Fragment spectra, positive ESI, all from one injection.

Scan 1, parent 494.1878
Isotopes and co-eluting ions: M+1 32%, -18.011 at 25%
strong (>30%): 108.0811 [C7H10N+] 152.0704 [C8H10NO2+] 170.0812 [C8H12NO3+] 332.1338 [C14H22NO8+] 494.1867 [C20H32NO13+ (precursor)]
medium (5-30%): 85.0290 [C4H5O2+] 124.0756 [C7H10NO+] 134.0601 [C8H8NO+] 136.0757 [C8H10NO+] 314.1231 [C14H20NO7+]
Annotation?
C20H32NO13+; most likely C20H31NO13 as [M+H]+. No structure assigned. Retention time: 90 s. Energy setting: 40.
Structure candidates for C20H31NO13 [M+H]+, most likely first: Cc1ncc(COC2OC(CO)C(OC3OC(CO)C(O)C(O)C3O)C(O)C2O)c(CO)c1O 0.09; Cc1ncc(COC2(COC3(CO)OC(CO)C(O)C3O)OC(CO)C(O)C2O)c(CO)c1O 0.06; Cc1ncc(CO)c(COC2OC(COC3OC(CO)C(O)C(O)C3O)C(O)C(O)C2O)c1O 0.05; Cc1ncc(COC2OC(CO)C(O)C(O)C2O)c(COC2OC(CO)C(O)C(O)C2O)c1O (in silico) 0.05; other 0.75

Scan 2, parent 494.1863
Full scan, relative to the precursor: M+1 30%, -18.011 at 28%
strong (>30%): 108.0811 [C7H10N+] 152.0706 [C8H10NO2+] 170.0814 [C8H12NO3+] 332.1340 [C14H22NO8+] 494.1869 [C20H32NO13+ (precursor)]
medium (5-30%): 85.0288 [C4H5O2+] 124.0760 [C7H10NO+] 134.0601 [C8H8NO+] 136.0755 [C8H10NO+] 314.1234 [C14H20NO7+]
Which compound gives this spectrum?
Ion formula C20H32NO13+; adduct and structure open. Retention time: 91 s. Energy setting: 40.

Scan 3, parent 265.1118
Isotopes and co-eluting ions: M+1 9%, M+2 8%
strong (>30%): 122.0712 [C6H8N3+]
medium (5-30%): 81.0453 [C4H5N2+] 144.0477 [C6H10NOS+] 248.1129 265.1120 [C12H17N4OS+ (precursor)]
weak (<5%): 85.0288 87.0444 97.0287 98.0603 123.0751
Annotation?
Ion formula C12H17N4OS+; adduct and structure open. Retention time: 92 s. Energy setting: 40.

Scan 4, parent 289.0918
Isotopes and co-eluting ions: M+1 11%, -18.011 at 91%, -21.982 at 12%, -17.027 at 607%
strong (>30%): 69.0342 [C4H5O+] 81.0341 [C5H5O+] 85.0289 [C4H5O2+] 97.0288 [C5H5O2+] 127.0392 [C6H7O3+] 132.9584 144.9585 186.9690 234.9903 289.0922 [C12H17O8+ (precursor)]
What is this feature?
Ion formula C12H17O8+; adduct and structure open. Retention time: 94 s. Energy setting: 40.

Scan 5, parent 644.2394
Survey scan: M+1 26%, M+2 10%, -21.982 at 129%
strong (>30%): 85.0289 [C4H5O2+] 141.0542 [C7H9O3+] 145.0493 [C6H9O4+] 163.0606 [C6H11O5+]
medium (5-30%): 97.0287 [C5H5O2+] 109.0285 [C6H5O2+] 127.0390 [C6H7O3+] 140.0682 267.0860 [C13H15O6+] 325.1119 [C22H15NO2+•]
What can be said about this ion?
Ion formula C25H42NO18+; adduct and structure open. Retention time: 95 s. Energy setting: 40.

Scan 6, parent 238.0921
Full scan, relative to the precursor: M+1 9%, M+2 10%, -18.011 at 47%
strong (>30%): 60.0451 [C2H6NO+] 114.0553 [C5H8NO2+] 132.0654 [C5H10NO3+] 142.0500 [C6H8NO3+ (C2H8O4 lost)] 160.0606 [C6H10NO4+ (C2H6O3 lost)] 178.0709 [C6H12NO5+ (C2H4O2 lost)] 196.0816 [C6H14NO6+ (C2H2O lost)] 202.0716 [C8H12NO5+ (2 H2O lost)] 220.0816 [C8H14NO6+ (H2O lost)]
medium (5-30%): 72.0450 [C3H6NO+]
Annotation?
C8H16NO7+; most likely C8H15NO7 as [M+H]+. No structure assigned. Class: Carboxylic acids and derivatives. Retention time: 95 s. Energy setting: 40.
Structure candidates for C8H15NO7 [M+H]+, most likely first: N-acetyl-glucosaminic acid, CC(=O)NC(C(=O)O)C(O)C(O)C(O)CO 0.27; CC(=O)OC(C(N)C(=O)O)C(O)C(O)CO (in silico) 0.04; CC(=O)OC(C(O)CO)C(O)C(N)C(=O)O (in silico) 0.04; other 0.65

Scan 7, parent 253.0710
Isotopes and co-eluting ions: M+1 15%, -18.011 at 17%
strong (>30%): 81.0340 [C5H5O+] 109.0287 [C6H5O2+] 253.0705 [C12H13O6+ (precursor)]
medium (5-30%): 69.0340 [C4H5O+] 85.0290 [C4H5O2+] 97.0289 [C5H5O2+] 127.0391 [C6H7O3+] 136.0758 193.0510 [C10H9O4+ (C2H4O2 lost)] 223.0605 [C11H11O5+ (CH2O lost)]
What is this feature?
Ion formula probably C12H13O6+. Retention time: 95 s. Energy setting: 40.

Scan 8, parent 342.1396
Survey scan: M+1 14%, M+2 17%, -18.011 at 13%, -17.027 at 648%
strong (>30%): 85.0290 [C4H5O2+] 97.0290 [C5H5O2+] 127.0393 [C6H7O3+] 145.0498 [C6H9O4+] 163.0602 [C6H11O5+] 180.1383
medium (5-30%): 69.0344 [C4H5O+] 109.0285 [C6H5O2+] 162.1280 [C11H16N+] 300.9739
Annotation?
Ion formula C12H24NO10+; adduct and structure open. Retention time: 95 s. Energy setting: 40.

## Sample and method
Species: Triticum aestivum
MS platform: Thermo Q Exactive HF-X Orbitrap
Extract: 80% methanol
Method: positive polarity, C18
Material: grain
Strain: Zhoumai 22
Sample: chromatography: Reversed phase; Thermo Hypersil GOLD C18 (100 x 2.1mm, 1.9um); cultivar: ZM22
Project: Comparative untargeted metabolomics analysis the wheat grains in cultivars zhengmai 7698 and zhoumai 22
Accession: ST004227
